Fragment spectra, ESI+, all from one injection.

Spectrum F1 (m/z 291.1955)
strong (>30%): 89.060 249.185 [C16H25O2+ loss of C2H2O]
medium (5-30%): 81.070 [C6H9+] 83.086 [C6H11+] 85.101 [C6H13+] 95.049 [C6H7O+ loss of C12H20O2] 95.086 [C7H11+ loss of C11H16O3] 105.070 [C8H9+ loss of C10H18O3] 107.086 [C8H11+ loss of C10H16O3] 109.101 [C8H13+ loss of C10H14O3] 119.085 [C9H11+ loss of C9H16O3] 121.101 [C9H13+ loss of C9H14O3] 133.086 133.101 [C10H13+ loss of C8H14O3] 145.101 [C11H13+ loss of C7H14O3] 147.117 [C11H15+ loss of C7H12O3] 151.096 159.117 [C12H15+ loss of C6H12O3] 171.117 [C13H15+ loss of C5H12O3] 175.058 189.073 203.089 213.164 [C16H21+ loss of C2H6O3] 217.104 231.138 [C15H19O2+ loss of C3H8O] 231.175 [C16H23O+ loss of C2H4O2] 233.154 [C15H21O2+ loss of C3H6O] 241.196 245.190 [C17H25O+ loss of CH2O2] 273.185 [C18H25O2+ loss of H2O] 273.221
weak (<5%): 97.101 [C7H13+ loss of C11H14O3] 131.086 [C10H11+ loss of C8H16O3] 161.133 [C12H17+ loss of C6H10O3] 175.112 [C12H15O+ loss of C6H12O2] 259.169 [C17H23O2+ loss of CH4O]
What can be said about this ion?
Composition C18H27O3+; not identified further. Estimated probability 1.00. It comes off at 10.2 min.

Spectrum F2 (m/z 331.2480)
strong (>30%): 81.070 [C6H9+] 83.086 [C6H11+] 85.065 [C5H9O+] 95.086 [C7H11+] 115.076 [C6H11O2+] 121.101 [C9H13+] 147.117 [C11H15+ loss of C7H20O5] 149.133 [C11H17+ loss of C7H18O5] 165.128 [C11H17O+ loss of C7H18O4] 167.143 [C11H19O+ loss of C7H16O4] 185.154 [C11H21O2+ loss of C7H14O3] 217.180 [C12H25O3+ loss of C6H10O2]
medium (5-30%): 83.049 [C5H7O+] 93.070 [C7H9+] 97.065 [C6H9O+] 97.101 [C7H13+] 98.984 99.081 [C6H11O+] 101.060 [C5H9O2+] 107.086 [C8H11+] 109.101 [C8H13+] 111.044 [C6H7O2+] 111.081 [C7H11O+] 119.085 [C9H11+] 123.117 [C9H15+] 125.096 [C8H13O+] 129.055 [C6H9O3+] 133.101 [C10H13+ loss of C8H22O5] 135.117 [C10H15+ loss of C8H20O5] 161.081 [C7H13O4+ loss of C11H22O] 199.169 [C12H23O2+ loss of C6H12O3] 271.170 271.206 299.226 313.217 313.256
What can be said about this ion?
Likely formula C18H34O5 ([M+H]+, ion C18H35O5+). Estimated probability 0.99. It comes off at 10.2 min.

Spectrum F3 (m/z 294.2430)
strong (>30%): 107.086 [C8H11+ loss of C10H21NO2] 151.112 [C10H15O+ loss of C8H17NO] 170.118 [C9H16NO2+ loss of C9H16] 259.169 277.216 [C18H29O2+ loss of NH3]
medium (5-30%): 79.054 [C6H7+] 81.070 [C6H9+] 83.086 [C6H11+] 89.060 91.054 [C7H7+] 93.070 [C7H9+] 95.049 [C6H7O+ loss of C12H25NO] 95.086 [C7H11+ loss of C11H21NO2] 97.101 [C7H13+ loss of C11H19NO2] 105.070 [C8H9+ loss of C10H23NO2] 109.101 [C8H13+ loss of C10H19NO2] 119.086 [C9H11+ loss of C9H21NO2] 121.101 [C9H13+ loss of C9H19NO2] 125.096 [C8H13O+ loss of C10H19NO] 133.101 [C10H13+ loss of C8H19NO2] 135.081 [C9H11O+ loss of C9H21NO] 135.117 [C10H15+ loss of C8H17NO2] 142.123 [C8H16NO+ loss of C10H16O] 147.117 [C11H15+ loss of C7H17NO2] 149.133 [C11H17+ loss of C7H15NO2] 151.096 152.107 [C9H14NO+ loss of C9H18O] 153.091 [C9H13O2+ loss of C9H19N] 161.096 [C11H13O+ loss of C7H19NO] 161.133 [C12H17+ loss of C6H15NO2] 163.148 [C12H19+ loss of C6H13NO2] 165.128 [C11H17O+ loss of C7H15NO] 171.138 [C10H19O2+ loss of C8H13N] 231.211 [C17H27+ loss of CH5NO2] 241.196 [C18H25+ loss of 2 H2O + NH3] 259.205 [C18H27O+ loss of H2O + NH3]
Identity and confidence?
Composition C18H32NO2+; not identified further. Estimated probability 0.98. It comes off at 10.2 min.

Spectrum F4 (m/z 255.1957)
strong (>30%): 255.197 [C15H27O3+ (precursor)]
medium (5-30%): 95.086 [C7H11+ loss of C8H16O3] 121.101 [C9H13+ loss of C6H14O3] 123.081 [C8H11O+ loss of C7H16O2] 135.117 [C10H15+ loss of C5H12O3] 139.112 [C9H15O+ loss of C6H12O2] 171.138 [C10H19O2+ loss of C5H8O] 223.170 [C14H23O2+ loss of CH4O] 237.185 [C15H25O2+ loss of H2O]
weak (<5%): 81.070 [C6H9+ loss of C9H18O3] 83.086 [C6H11+ loss of C9H16O3] 85.065 [C5H9O+ loss of C10H18O2] 93.070 [C7H9+ loss of C8H18O3] 97.065 [C6H9O+ loss of C9H18O2] 97.102 [C7H13+ loss of C8H14O3] 107.086 [C8H11+ loss of C7H16O3] 109.101 [C8H13+ loss of C7H14O3] 111.117 [C8H15+ loss of C7H12O3] 123.117 [C9H15+ loss of C6H12O3] 137.096 [C9H13O+ loss of C6H14O2] 137.133 [C10H17+ loss of C5H10O3] 145.101 149.097 149.133 [C11H17+ loss of C4H10O3] 155.107 [C9H15O2+ loss of C6H12O] 163.149 [C12H19+ loss of C3H8O3] 167.107 [C10H15O2+ loss of C5H12O] 177.164 [C13H21+ loss of C2H6O3] 181.123 [C11H17O2+ loss of C4H10O] 195.175 [C13H23O+ loss of C2H4O2] 199.112 205.159 [C14H21O+ loss of CH6O2] 209.133 213.128 227.144 237.128
Which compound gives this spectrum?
Composition C15H27O3+; not identified further. Estimated probability 1.00. It comes off at 10.2 min.

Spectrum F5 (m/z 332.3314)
strong (>30%): 91.054 [C7H7+] 332.331 [C23H42N+ (precursor)]
medium (5-30%): 240.269 [C16H34N+ loss of C7H8]
weak (<5%): 81.070 95.086 109.101 121.101 149.060 315.199
Best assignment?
Composition C23H42N+; not identified further. Class: Benzene and substituted derivatives. Estimated probability 1.00. It comes off at 10.1 min.

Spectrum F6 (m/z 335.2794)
strong (>30%): 89.060 133.086
medium (5-30%): 85.101 107.070 [C4H11O3+] 151.097 [C6H15O4+ loss of C12H24O] 177.112 195.123 [C8H19O5+ loss of C10H20] 335.281 [C18H39O5+ (precursor)]
weak (<5%): 83.086 [C6H11+]
Best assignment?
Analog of Tetraethyleneglycol monobutyl ether (CCCCOCCOCCOCCOCCO); mass difference +84.0939, +C6H12. Ion C18H39O5+, neutral C18H38O5. The scaffold is a hypothesis. It comes off at 10.4 min.

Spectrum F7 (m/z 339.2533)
strong (>30%): 95.049 [C6H7O+] 113.060 [C6H9O2+] 221.154 [C14H21O2+ loss of C6H14O2]
medium (5-30%): 109.101 [C8H13+] 119.086 [C9H11+] 121.101 [C9H13+] 145.101 [C11H13+ loss of C9H22O4] 161.133 [C12H17+ loss of C8H18O4] 185.133 [C14H17+ loss of C6H18O4] 203.143 239.164 [C14H23O3+ loss of C6H12O]
weak (<5%): 83.086 85.065 93.070 95.086 105.070 107.086 127.112 133.101 143.086 147.081 159.117 [C12H15+ loss of C8H20O4] 161.096 163.112 [C11H15O+ loss of C9H20O3] 165.091 175.149
Best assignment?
Likely formula C20H34O4 ([M+H]+, ion C20H35O4+). Estimated probability 0.88. It comes off at 10.2 min.

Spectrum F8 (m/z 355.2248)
strong (>30%): 199.073 [C6H16O5P+ loss of C10H20O]
medium (5-30%): 81.070 [C6H9+] 83.086 [C6H11+] 89.060 [C4H9O2+] 93.070 [C7H9+] 95.086 [C7H11+] 98.984 [H4O4P+] 101.096 [C6H13O+] 107.086 [C8H11+] 109.101 [C8H13+] 113.096 [C7H13O+] 121.101 [C9H13+] 123.117 [C9H15+] 125.000 [C2H6O4P+] 133.101 [C10H13+] 135.117 [C10H15+] 143.011 [C2H8O5P+] 149.133 [C11H17+] 163.148 [C12H19+ loss of C4H17O6P] 255.136 [C10H24O5P+ loss of C6H12O] 299.162 [C12H28O6P+ loss of C4H8] 319.244 324.326 337.218 337.261 355.226 [C16H36O6P+ (precursor)]
weak (<5%): 90.063 97.101 [C7H13+] 119.086 147.117 [C11H15+] 151.148 [C11H19+] 157.101 [C12H13+ loss of C4H23O6P] 159.117 [C12H15+ loss of C4H21O6P] 161.133 [C12H17+ loss of C4H19O6P] 288.205 338.289
Identity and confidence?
Likely formula C16H35O6P ([M+H]+, ion C16H36O6P+). Estimated probability 0.95. It comes off at 10.4 min.
Ranked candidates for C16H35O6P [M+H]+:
  0.22 CCCCOCCOP(=O)(OCCCC)OCCOCCCC (in silico)
  0.78 something else

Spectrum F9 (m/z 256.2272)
strong (>30%): 81.070 [C6H9+ loss of C9H21NO2] 83.086 [C6H11+ loss of C9H19NO2] 95.086 [C7H11+ loss of C8H19NO2] 97.101 [C7H13+ loss of C8H17NO2] 109.101 [C8H13+ loss of C7H17NO2] 111.117 [C8H15+ loss of C7H15NO2] 121.101 [C9H13+ loss of C6H17NO2] 123.117 [C9H15+ loss of C6H15NO2] 147.117 203.180 [C15H23+ loss of 2 H2O + NH3] 221.190 [C15H25O+ loss of H2O + NH3] 256.228 [C15H30NO2+ (precursor)]
medium (5-30%): 79.054 [C6H7+ loss of C9H23NO2] 85.101 [C6H13+ loss of C9H17NO2] 89.060 93.070 [C7H9+ loss of C8H21NO2] 97.065 [C6H9O+ loss of C9H21NO] 105.070 [C8H9+ loss of C7H21NO2] 107.086 [C8H11+ loss of C7H19NO2] 119.086 [C9H11+ loss of C6H19NO2] 123.080 [C8H11O+ loss of C7H19NO] 125.096 [C8H13O+ loss of C7H17NO] 133.101 [C10H13+ loss of C5H17NO2] 135.117 [C10H15+ loss of C5H15NO2] 137.096 [C9H13O+ loss of C6H17NO] 137.133 [C10H17+ loss of C5H13NO2] 139.112 [C9H15O+ loss of C6H15NO] 149.133 151.112 161.132 [C12H17+ loss of C3H13NO2] 165.127 175.149 [C13H19+ loss of C2H11NO2] 179.144 [C12H19O+ loss of C3H11NO] 179.180 [C13H23+ loss of C2H7NO2] 238.217 [C15H28NO+ loss of H2O] 239.201 [C15H27O2+ loss of NH3]
Which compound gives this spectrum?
Composition C15H30NO2+; not identified further. Estimated probability 0.99. It comes off at 10.2 min.

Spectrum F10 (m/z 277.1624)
strong (>30%): 277.162 [C17H25OS+ (precursor)]
medium (5-30%): 89.060 161.042 [C10H9S+ loss of C7H16O] 175.058 [C11H11S+ loss of C6H14O] 189.073 [C12H13S+ loss of C5H12O] 203.089 [C13H15S+ loss of C4H10O] 217.105 [C14H17S+ loss of C3H8O]
weak (<5%): 81.070 [C6H9+ loss of C11H16OS] 83.086 [C6H11+ loss of C11H14OS] 85.101 [C6H13+ loss of C11H12OS] 93.070 [C7H9+ loss of C10H16OS] 95.086 [C7H11+ loss of C10H14OS] 97.101 [C7H13+ loss of C10H12OS] 98.097 105.070 [C8H9+ loss of C9H16OS] 107.086 [C8H11+ loss of C9H14OS] 109.101 [C8H13+ loss of C9H12OS] 119.086 [C9H11+ loss of C8H14OS] 121.101 [C9H13+ loss of C8H12OS] 126.092 127.095 133.101 [C10H13+ loss of C7H12OS] 145.101 [C11H13+ loss of C6H12OS] 149.043 [C9H9S+ loss of C8H16O] 151.057 [C9H11S+ loss of C8H14O] 151.096 163.058 [C10H11S+ loss of C7H14O] 167.053 [C9H11OS+ loss of C8H14] 177.073 [C11H13S+ loss of C6H12O] 191.089 [C12H15S+ loss of C5H10O] 217.159 [C15H21O+ loss of C2H4S] 226.172 231.120 [C15H19S+ loss of C2H6O] 259.150 259.206 260.159
Identity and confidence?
Composition C17H25OS+; not identified further. Estimated probability 0.91. It comes off at 10.1 min.

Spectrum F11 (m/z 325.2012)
strong (>30%): 131.107 [C7H15O2+ loss of C11H14O3] 209.117 [C12H17O3+ loss of C6H12O2] 237.112 [C13H17O4+ loss of C5H12O]
medium (5-30%): 82.989 146.105 153.055 [C8H9O3+ loss of C10H20O2] 213.089 269.139 [C14H21O5+ loss of C4H8] 293.176 [C17H25O4+ loss of CH4O]
weak (<5%): 81.070 93.070 95.086 99.081 107.086 109.101 111.044 [C6H7O2+] 115.039 123.021 145.101 [C11H13+ loss of C7H16O5] 163.112 181.049 [C9H9O4+ loss of C9H20O] 181.122 191.107 [C12H15O2+ loss of C6H14O3] 218.126 219.102 251.127 275.201
Which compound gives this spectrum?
Likely formula C18H28O5 ([M+H]+, ion C18H29O5+). Estimated probability 0.90. It comes off at 10.2 min.

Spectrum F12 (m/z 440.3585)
strong (>30%): 89.060 [C4H9O2+] 133.086 [C6H13O3+]
medium (5-30%): 85.101 [C6H13+] 177.112 [C8H17O4+] 229.217 [C14H29O2+] 283.175 [C12H27O7+ loss of C10H23N] 423.332 [C22H47O7+ loss of NH3]
weak (<5%): 83.086 87.044 99.117 107.070 117.091 141.164 185.190 195.123 239.149 273.243
Which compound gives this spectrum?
Likely formula C22H46O7 ([M+NH4]+, ion C22H50NO7+). Estimated probability 0.99. It comes off at 10.4 min.
Ranked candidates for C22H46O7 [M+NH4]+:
  0.45 CCCCCCCCCCOCCOCCOCCOCCOCCOCCO
  0.06 CC(C)CCCCCCCOCCOCCOCCOCCOCCOCCO
  0.49 something else

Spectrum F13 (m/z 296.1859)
strong (>30%): 125.096 [C8H13O+ loss of C8H13NO3] 203.128 [C10H19O4+ loss of C6H7N]
medium (5-30%): 81.070 [C6H9+] 83.086 [C6H11+] 93.070 [C7H9+] 95.086 [C7H11+] 97.101 [C7H13+ loss of C9H13NO4] 107.086 [C8H11+ loss of C8H15NO4] 109.101 [C8H13+ loss of C8H13NO4] 121.101 [C9H13+ loss of C7H13NO4] 123.117 [C9H15+ loss of C7H11NO4] 135.080 [C9H11O+ loss of C7H15NO3] 135.117 [C10H15+ loss of C6H11NO4] 141.127 [C9H17O+ loss of C7H9NO3] 153.091 [C9H13O2+ loss of C7H13NO2] 157.122 [C9H17O2+ loss of C7H9NO2] 183.138 [C11H19O2+ loss of C5H7NO2] 185.117 [C10H17O3+ loss of C6H9NO] 219.175 [C15H23O+ loss of CH3NO3] 261.221 279.232
weak (<5%): 79.054 [C6H7+] 119.086 123.081 139.112 [C9H15O+ loss of C7H11NO3] 149.133 169.159 171.102 233.227 243.211 251.237 279.196
Best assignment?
Composition C16H26NO4+; not identified further. Estimated probability 0.98. It comes off at 10.3 min.
Ranked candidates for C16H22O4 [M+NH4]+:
  0.27 10-oxo-10-phenoxydecanoic acid, O=C(O)CCCCCCCCC(=O)Oc1ccccc1
  0.06 bis(prop-1-ynyl) decanedioate, CC#COC(=O)CCCCCCCCC(=O)OC#CC
  0.67 something else

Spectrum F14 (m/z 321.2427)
strong (>30%): 107.086 [C8H11+] 109.101 [C8H13+] 121.101 [C9H13+] 123.117 [C9H15+ loss of C11H18O3] 149.133 [C11H17+ loss of C9H16O3] 285.221 [C20H29O+ loss of 2 H2O] 303.232 [C20H31O2+ loss of H2O]
medium (5-30%): 81.070 [C6H9+] 85.065 [C5H9O+] 93.070 [C7H9+] 95.086 [C7H11+] 105.070 [C8H9+] 119.086 [C9H11+] 127.112 [C8H15O+ loss of C12H18O2] 131.086 [C10H11+ loss of C10H22O3] 133.101 [C10H13+ loss of C10H20O3] 135.117 [C10H15+ loss of C10H18O3] 145.101 [C11H13+ loss of C9H20O3] 147.117 [C11H15+ loss of C9H18O3] 159.117 [C12H15+ loss of C8H18O3] 161.133 [C12H17+ loss of C8H16O3] 173.133 [C13H17+ loss of C7H16O3] 175.148 [C13H19+ loss of C7H14O3] 181.122 [C11H17O2+ loss of C9H16O] 187.148 [C14H19+ loss of C6H14O3] 201.164 [C15H21+ loss of C5H12O3] 215.179 [C16H23+ loss of C4H10O3] 221.154 [C14H21O2+ loss of C6H12O] 227.179 [C17H23+ loss of C3H10O3] 243.211 [C18H27+ loss of C2H6O3] 245.190 [C17H25O+ loss of C3H8O2] 247.170 [C16H23O2+ loss of C4H10O] 257.227 [C19H29+ loss of CH2O2 + H2O] 267.211 [C20H27+ loss of 3 H2O] 275.237 [C19H31O+ loss of CH2O2] 321.243 [C20H33O3+ (precursor)]
Which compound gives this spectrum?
Composition C20H33O3+; not identified further. Class: Prenol lipids. Estimated probability 1.00. It comes off at 10.3 min.

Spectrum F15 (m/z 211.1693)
strong (>30%): 81.070 [C6H9+ loss of C7H14O2] 95.086 [C7H11+ loss of C6H12O2] 107.086 [C8H11+ loss of C5H12O2] 109.101 [C8H13+ loss of C5H10O2] 123.081 [C8H11O+ loss of C5H12O] 127.075 [C7H11O2+ loss of C6H12] 149.060 179.086 211.170 [C13H23O2+ (precursor)]
medium (5-30%): 83.086 [C6H11+ loss of C7H12O2] 85.028 [C4H5O2+ loss of C9H18] 85.065 [C5H9O+ loss of C8H14O] 85.101 [C6H13+ loss of C7H10O2] 93.070 [C7H9+ loss of C6H14O2] 95.049 [C6H7O+ loss of C7H16O] 97.065 [C6H9O+ loss of C7H14O] 97.101 [C7H13+ loss of C6H10O2] 99.044 [C5H7O2+ loss of C8H16] 105.034 105.070 [C8H9+ loss of C5H14O2] 109.065 [C7H9O+ loss of C6H14O] 113.060 [C6H9O2+ loss of C7H14] 119.086 123.117 [C9H15+ loss of C4H8O2] 133.101 [C10H13+ loss of C3H10O2] 135.117 [C10H15+ loss of C3H8O2] 137.096 [C9H13O+ loss of C4H10O] 141.091 [C8H13O2+ loss of C5H10] 151.112 [C10H15O+ loss of C3H8O] 155.107 [C9H15O2+ loss of C4H8] 165.164 [C12H21+ loss of CH2O2] 169.102 175.148 [C13H19+ loss of 2 H2O] 183.117 193.123 193.159 [C13H21O+ loss of H2O]
Best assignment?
Likely formula C13H22O2 ([M+H]+, ion C13H23O2+). Estimated probability 0.94. It comes off at 10.2 min.

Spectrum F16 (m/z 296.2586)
strong (>30%): 81.070 [C6H9+] 95.086 [C7H11+] 109.101 [C8H13+ loss of C10H21NO2] 127.112 [C8H15O+ loss of C10H19NO] 135.117 [C10H15+ loss of C8H19NO2] 169.122 [C10H17O2+ loss of C8H17N] 279.232 [C18H31O2+ loss of NH3] 296.260 [C18H34NO2+ (precursor)]
medium (5-30%): 79.055 [C6H7+] 83.086 [C6H11+] 93.070 [C7H9+] 107.086 [C8H11+ loss of C10H23NO2] 119.086 [C9H11+ loss of C9H23NO2] 121.101 [C9H13+ loss of C9H21NO2] 123.117 [C9H15+ loss of C9H19NO2] 133.101 [C10H13+ loss of C8H21NO2] 137.096 [C9H13O+ loss of C9H21NO] 137.133 [C10H17+ loss of C8H17NO2] 153.127 [C10H17O+ loss of C8H17NO] 161.096 [C11H13O+ loss of C7H21NO] 170.154 [C10H20NO+ loss of C8H14O] 195.175 [C13H23O+ loss of C5H11NO] 233.227 [C17H29+ loss of CH5NO2] 243.211 [C18H27+ loss of 2 H2O + NH3] 261.222 [C18H29O+ loss of H2O + NH3]
weak (<5%): 91.054 97.065 97.101 147.117 149.133 [C11H17+ loss of C7H17NO2] 155.143 [C10H19O+ loss of C8H15NO] 159.117 161.132 173.133 179.143 181.159 [C12H21O+ loss of C6H13NO]
What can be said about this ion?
Composition C18H34NO2+; not identified further. Estimated probability 0.98. It comes off at 10.3 min.

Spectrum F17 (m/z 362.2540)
strong (>30%): 83.086 [C6H11+] 101.060 [C5H9O2+] 107.086 [C8H11+] 111.044 [C6H7O2+] 111.081 [C7H11O+] 129.055 [C6H9O3+] 143.107 [C8H15O2+] 147.065 [C6H11O4+] 149.133 [C11H17+] 153.091 [C9H13O2+] 167.143 [C11H19O+ loss of C7H17NO5] 181.086 [C10H13O3+ loss of C8H23NO3]
medium (5-30%): 81.070 [C6H9+] 83.049 [C5H7O+] 93.070 [C7H9+] 95.086 [C7H11+] 97.065 [C6H9O+] 109.101 [C8H13+] 115.039 [C5H7O3+] 115.075 [C6H11O2+] 121.101 [C9H13+] 123.081 [C8H11O+] 125.096 [C8H13O+] 129.091 [C7H13O2+] 143.070 [C7H11O3+] 161.081 [C7H13O4+] 163.148 [C12H19+ loss of C6H17NO6] 181.159 [C12H21O+ loss of C6H15NO5] 185.154 [C11H21O2+ loss of C7H15NO4] 199.169 [C12H23O2+ loss of C6H13NO4] 203.143 213.112 213.185 [C13H25O2+ loss of C5H11NO4] 269.175 [C15H25O4+ loss of C3H11NO2] 295.191 [C17H27O4+ loss of CH9NO2] 313.204
Identity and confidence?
Likely formula C18H32O6 ([M+NH4]+, ion C18H36NO6+). Estimated probability 0.97. It comes off at 10.1 min.

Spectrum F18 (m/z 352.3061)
strong (>30%): 89.060 133.086 195.123 [C8H19O5+ loss of C10H23N]
medium (5-30%): 85.101 [C6H13+] 107.070 [C4H11O3+] 151.097 [C6H15O4+] 177.112 316.225 335.280 [C18H39O5+ loss of NH3]
weak (<5%): 83.086
What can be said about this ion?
Likely formula C18H38O5 ([M+NH4]+, ion C18H42NO5+). Estimated probability 0.99. It comes off at 10.4 min.
Ranked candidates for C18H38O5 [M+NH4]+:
  0.37 2-[2-[2-(2-decoxyethoxy)ethoxy]ethoxy]ethanol, CCCCCCCCCCOCCOCCOCCOCCO
  0.05 2-[2-[2-[2-(8-methylnonoxy)ethoxy]ethoxy]ethoxy]ethanol, CC(C)CCCCCCCOCCOCCOCCOCCO
  0.58 something else

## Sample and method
Source given for the study: environmental samples
Instrument: Q Exactive
Setting: coral reef
Material: reef water dissolved organic matter
Project: Moorea2021 Diel PearlJam Recharge
